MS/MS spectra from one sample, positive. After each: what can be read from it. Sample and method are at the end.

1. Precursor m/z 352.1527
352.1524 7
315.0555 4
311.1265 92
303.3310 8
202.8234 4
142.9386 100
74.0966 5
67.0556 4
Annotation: No confident match or formula. Retention 814 s.

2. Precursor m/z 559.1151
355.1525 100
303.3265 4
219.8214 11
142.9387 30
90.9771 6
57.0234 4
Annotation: No confident match or formula. Retention 792 s.

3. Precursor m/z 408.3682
391.3389 4
335.1644 3
303.3532 3
303.3186 4
195.1228 22 C8H19O5+
177.1114 4
151.0964 5 C6H15O4+
133.0860 34
130.0866 3
107.0705 8 C4H11O3+
97.1016 4 C7H13+
89.0602 100
85.1016 19 C6H13+
74.0970 40
73.0288 4
71.0861 28 C5H11+
69.0704 4
57.0706 29 C4H9+
Annotation: Ion formula C22H50NO5+; adduct and structure open. Retention 658 s.

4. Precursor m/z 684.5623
684.5543 6
385.8459 6
303.3307 14
291.8011 6
177.1129 8
145.8634 6
133.0860 42
126.1542 5
117.0917 8 C6H13O2+
97.1014 6 C7H13+
89.0603 100
87.0443 6 C4H7O2+
85.1019 17 C6H13+
74.0969 27
73.0654 8 C4H9O+
71.0862 31 C5H11+
69.0704 6 C5H9+
57.0705 28 C4H9+
Annotation: Ion formula C36H78NO10+; adduct and structure open. Retention 713 s.

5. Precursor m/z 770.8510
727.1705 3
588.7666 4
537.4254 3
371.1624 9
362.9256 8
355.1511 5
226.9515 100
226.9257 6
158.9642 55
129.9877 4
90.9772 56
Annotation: Unassigned. Retention 833 s.

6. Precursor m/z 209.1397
167.1292 2
167.0929 16 C7H11N4O+ (loss of C3H6)
153.0782 2
125.0823 100 C5H9N4+ (loss of C5H8O)
112.0509 3
111.0668 20 C4H7N4+ (loss of C6H10O)
57.0706 5 C4H9+ (loss of C6H8N4O)
Annotation: Best ion formula, uncertain: C10H17N4O+. Retention 885 s.

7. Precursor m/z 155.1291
155.1290 100 precursor
138.1024 7 C7H12N3+ (loss of NH3)
138.0659 7
114.1028 25 C5H12N3+ (loss of C2H3N)
113.1076 6 C6H13N2+ (loss of CH2N2)
113.0946 5
112.0872 24 C5H10N3+ (loss of C2H5N)
110.0713 9 C5H8N3+ (loss of C2H7N)
109.1015 5
109.0761 6 C6H9N2+ (loss of CH6N2)
109.0649 10
98.0718 16 C4H8N3+ (loss of C3H7N)
97.0765 5 C5H9N2+ (loss of C2H6N2)
95.0495 9
81.0704 8
72.0814 20 C4H10N+ (loss of C3H5N3)
67.0547 6 C5H7+ (loss of C2H8N4)
51.9407 5
Annotation: Ion formula C7H15N4+; adduct and structure open. Retention 853 s.

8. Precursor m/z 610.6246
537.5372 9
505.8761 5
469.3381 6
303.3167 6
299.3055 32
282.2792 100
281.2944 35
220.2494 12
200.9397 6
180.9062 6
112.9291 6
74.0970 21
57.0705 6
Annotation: No confident match or formula. Retention 836 s.

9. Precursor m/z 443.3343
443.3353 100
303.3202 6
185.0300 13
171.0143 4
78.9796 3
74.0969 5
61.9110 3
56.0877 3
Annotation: No confident match or formula. Retention 757 s.

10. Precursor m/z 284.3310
284.3304 100 precursor
185.9943 1
166.1134 1
102.0914 2
88.0762 3
85.1018 1 C6H13+ (loss of C13H29N)
75.9243 1
71.0859 4 C5H11+
60.0814 13 C3H10N+
60.0447 1
57.0705 5 C4H9+
50.0697 1
Annotation: C19H42N+; most likely C19H42N as [M]+. No structure assigned. Class: Organonitrogen compounds. Retention 670 s.
Chance of each structure for C19H42N [M]+: cetrimonium, CCCCCCCCCCCCCCCC[N+](C)(C)C: 12%; not listed: 88%

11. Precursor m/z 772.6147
720.3935 5
640.3755 4
303.3371 11
212.8967 4
208.2160 4
177.1126 8 C8H17O4+
133.0860 34 C6H13O3+
105.0009 15
97.1016 5 C7H13+
89.0602 100 C4H9O2+
87.0445 7 C4H7O2+
85.1016 19 C6H13+
83.0860 5 C6H11+
74.0970 32
73.0654 11 C4H9O+
71.0861 27 C5H11+
69.0709 5 C5H9+
57.0706 37 C4H9+
Annotation: Ion formula C40H86NO12+; adduct and structure open. Class: Organooxygen compounds. Retention 711 s.

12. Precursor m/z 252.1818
252.1815 13 precursor
196.1188 28 C8H14N5O+ (loss of C4H8)
179.0927 100 C8H11N4O+ (loss of C4H11N)
178.1094 7 C8H12N5+ (loss of C4H10O)
155.0925 22 C6H11N4O+ (loss of C6H11N)
137.0822 76 C6H9N4+ (loss of C6H13NO)
113.0825 12 C4H9N4+ (loss of C8H13NO)
83.9748 6
72.0448 8 C3H6NO+ (loss of C9H16N4)
57.0704 11 C4H9+ (loss of C8H13N5O)
Annotation: C12H22N5O+; most likely C12H21N5O as [M+H]+. No structure assigned. Retention 879 s.

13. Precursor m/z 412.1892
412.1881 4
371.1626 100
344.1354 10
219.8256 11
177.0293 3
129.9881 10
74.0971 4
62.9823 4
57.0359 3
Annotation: Not annotated. Retention 832 s.

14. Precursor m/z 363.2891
331.2633 100 C22H35O2+ (loss of CH4O)
303.3167 16
303.2686 37 C21H35O+ (loss of C2H4O2)
191.1433 11 C13H19O+ (loss of C10H20O2)
177.1278 8 C12H17O+ (loss of C11H22O2)
175.1483 8 C13H19+ (loss of C10H20O3)
163.1116 11 C11H15O+
161.1329 8 C12H17+
149.0965 7 C10H13O+
147.1164 7 C11H15+
135.1174 10 C10H15+
135.0810 9 C9H11O+
119.0859 8 C9H11+
107.0857 10 C8H11+
95.0860 9 C7H11+
89.0602 11
81.0703 8 C6H9+
69.0706 15 C5H9+
Annotation: Ion formula C23H39O3+; adduct and structure open. Retention 660 s.

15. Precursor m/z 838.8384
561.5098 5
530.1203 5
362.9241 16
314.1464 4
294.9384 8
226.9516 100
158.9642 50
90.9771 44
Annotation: No confident match or formula. Retention 827 s.

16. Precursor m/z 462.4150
195.1229 15 C8H19O5+
177.1124 4
151.0959 4 C6H15O4+
133.0862 26
111.1171 10 C8H15+
107.0706 7 C4H11O3+
97.1017 21 C7H13+
95.0858 6 C7H11+
89.0602 100
83.0860 23 C6H11+
81.0704 7 C6H9+
75.1005 4
74.0970 21
71.0861 9 C5H11+
69.0705 23 C5H9+
67.0548 4 C5H7+
57.0705 13 C4H9+
55.0549 11 C4H7+
Annotation: Ion formula C26H56NO5+; adduct and structure open. Class: Organooxygen compounds. Retention 685 s.

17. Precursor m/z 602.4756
602.4751 100 precursor
496.3649 1
380.1754 1
378.8311 2
362.2668 17 C20H37NNaO3+
315.1418 2
303.3372 2
217.0260 10
150.0024 2
66.9399 4
Annotation: C35H65NNaO5+; most likely C35H65NO5 as [M+Na]+. No structure assigned. Class: Carboxylic acids and derivatives. This ion alone may not settle the call. Retention 835 s.

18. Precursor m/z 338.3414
338.3417 38 precursor
149.1326 23 C11H17+ (loss of C11H27NO)
135.1169 31 C10H15+
121.1014 31 C9H13+
114.0916 28 C6H12NO+
111.1172 35 C8H15+
109.1015 31 C8H13+
100.0761 28 C5H10NO+
97.1016 81 C7H13+
97.0653 23 C6H9O+
95.0860 50 C7H11+
85.1017 25 C6H13+
83.0861 100 C6H11+
81.0704 47 C6H9+
71.0861 49 C5H11+
69.0705 96 C5H9+
57.0706 69 C4H9+
55.0549 34 C4H7+
Annotation: Ion formula C22H44NO+; adduct and structure open. Class: Fatty Acyls. Possibly formed in the source. Retention 704 s.

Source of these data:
Source given for the study: environmental samples
Mass spectrometer: Q Exactive HF
Preparation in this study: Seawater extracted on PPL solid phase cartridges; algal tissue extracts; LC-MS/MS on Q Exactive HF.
Sample: setting: kelp forest site 1; extract: PPL solid phase extraction; water position: Benthos; material: seawater dissolved organic matter
Dataset: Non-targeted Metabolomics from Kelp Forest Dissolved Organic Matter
